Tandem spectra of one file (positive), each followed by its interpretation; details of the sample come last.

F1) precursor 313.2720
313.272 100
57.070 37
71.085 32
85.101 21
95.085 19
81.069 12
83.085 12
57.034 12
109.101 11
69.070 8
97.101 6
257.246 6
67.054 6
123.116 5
The ion is C19H37O3+. Likely class: Glycerolipids. Eluted at 618 s.
Annotated peaks: 313.272 precursor; 257.246 C16H33O2+; 123.116 C9H15+; 109.101 C8H13+; 97.101 C7H13+; 95.085 C7H11+; 85.101 C6H13+; 83.085 C6H11+; 81.069 C6H9+; 71.085 C5H11+; 69.070 C5H9+; 67.054 C5H7+; 57.070 C4H9+; 57.034 C3H5O+

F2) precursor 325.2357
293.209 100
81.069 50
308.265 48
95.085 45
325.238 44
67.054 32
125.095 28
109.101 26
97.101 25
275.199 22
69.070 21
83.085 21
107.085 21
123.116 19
The ion is C19H33O4+. Eluted at 622 s.
Annotated peaks: 325.238 precursor; 293.209 C18H29O3+; 275.199 C18H27O2+; 125.095 C8H13O+; 123.116 C9H15+; 109.101 C8H13+; 107.085 C8H11+; 97.101 C7H13+; 95.085 C7H11+; 83.085 C6H11+; 81.069 C6H9+; 69.070 C5H9+; 67.054 C5H7+

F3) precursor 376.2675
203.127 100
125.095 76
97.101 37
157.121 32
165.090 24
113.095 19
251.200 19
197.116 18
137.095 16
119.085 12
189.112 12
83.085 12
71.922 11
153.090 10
Likely formula C19H34O6 ([M+NH4]+, ion C19H38NO6+). Eluted at 625 s.
Annotated peaks: 251.200 C16H27O2+; 203.127 C10H19O4+; 197.116 C11H17O3+; 189.112 C9H17O4+; 165.090 C10H13O2+; 157.121 C9H17O2+; 153.090 C9H13O2+; 137.095 C9H13O+; 125.095 C8H13O+; 119.085 C9H11+; 113.095 C7H13O+; 97.101 C7H13+; 83.085 C6H11+

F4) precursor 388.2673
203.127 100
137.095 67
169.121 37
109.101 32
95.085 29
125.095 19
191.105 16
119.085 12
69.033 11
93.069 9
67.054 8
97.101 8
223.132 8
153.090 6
Likely formula C20H34O6 ([M+NH4]+, ion C20H38NO6+). Eluted at 628 s.
Annotated peaks: 203.127 C10H19O4+; 191.105 C12H15O2+; 169.121 C10H17O2+; 153.090 C9H13O2+; 137.095 C9H13O+; 125.095 C8H13O+; 119.085 C9H11+; 109.101 C8H13+; 97.101 C7H13+; 95.085 C7H11+; 93.069 C7H9+; 69.033 C4H5O+; 67.054 C5H7+

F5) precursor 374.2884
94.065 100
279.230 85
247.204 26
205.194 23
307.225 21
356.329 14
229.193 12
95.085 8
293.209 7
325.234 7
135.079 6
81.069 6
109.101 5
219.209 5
The ion is C20H40NO5+. Eluted at 630 s.
Annotated peaks: 307.225 C19H31O3+; 293.209 C18H29O3+; 279.230 C18H31O2+; 247.204 C17H27O+; 229.193 C17H25+; 205.194 C15H25+; 135.079 C9H11O+; 109.101 C8H13+; 95.085 C7H11+; 81.069 C6H9+

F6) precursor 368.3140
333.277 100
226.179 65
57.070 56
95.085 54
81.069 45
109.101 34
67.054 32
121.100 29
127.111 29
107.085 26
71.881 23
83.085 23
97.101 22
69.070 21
Likely formula C22H41NO3 ([M+H]+, ion C22H42NO3+). Eluted at 630 s.
Annotated peaks: 333.277 C22H37O2+; 226.179 C13H24NO2+; 127.111 C8H15O+; 121.100 C9H13+; 109.101 C8H13+; 107.085 C8H11+; 97.101 C7H13+; 95.085 C7H11+; 83.085 C6H11+; 81.069 C6H9+; 69.070 C5H9+; 67.054 C5H7+; 57.070 C4H9+

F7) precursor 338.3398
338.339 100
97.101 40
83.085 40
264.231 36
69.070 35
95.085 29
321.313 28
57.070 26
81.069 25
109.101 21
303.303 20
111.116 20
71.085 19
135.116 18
FA 22:1 amide, C22H43NO, [M+H]+ (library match). (fatty acid amide). Eluted at 632 s.
Annotated peaks: 338.339 precursor; 321.313 C22H41O+; 303.303 C22H39+; 135.116 C10H15+; 111.116 C8H15+; 109.101 C8H13+; 97.101 C7H13+; 95.085 C7H11+; 83.085 C6H11+; 81.069 C6H9+; 71.085 C5H11+; 69.070 C5H9+; 57.070 C4H9+

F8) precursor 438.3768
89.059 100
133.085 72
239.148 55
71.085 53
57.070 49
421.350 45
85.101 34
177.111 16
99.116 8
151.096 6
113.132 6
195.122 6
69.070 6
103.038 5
Likely formula C23H48O6 ([M+NH4]+, ion C23H52NO6+). Likely class: Organooxygen compounds. Eluted at 638 s.
Possible structures for C23H48O6 [M+NH4]+ (probability): 2-[2-[2-[2-(2-tridecoxyethoxy)ethoxy]ethoxy]ethoxy]ethanol, CCCCCCCCCCCCCOCCOCCOCCOCCOCCO 0.30; not listed 0.70
Annotated peaks: 421.350 C23H49O6+; 239.148 C10H23O6+; 195.122 C8H19O5+; 151.096 C6H15O4+; 113.132 C8H17+; 103.038 C4H7O3+; 99.116 C7H15+; 85.101 C6H13+; 71.085 C5H11+; 69.070 C5H9+; 57.070 C4H9+

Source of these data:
Listed for the study as a whole: environmental samples, Synechococcus
Mass spectrometer: Q Exactive Plus
Preparation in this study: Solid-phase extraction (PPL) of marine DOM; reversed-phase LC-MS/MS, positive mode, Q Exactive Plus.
Method: positive mode MS2, Q Exactive Plus
Material: algal extract
Data set: DOM Inter-Laboratory-LCMS-2021-Lab030
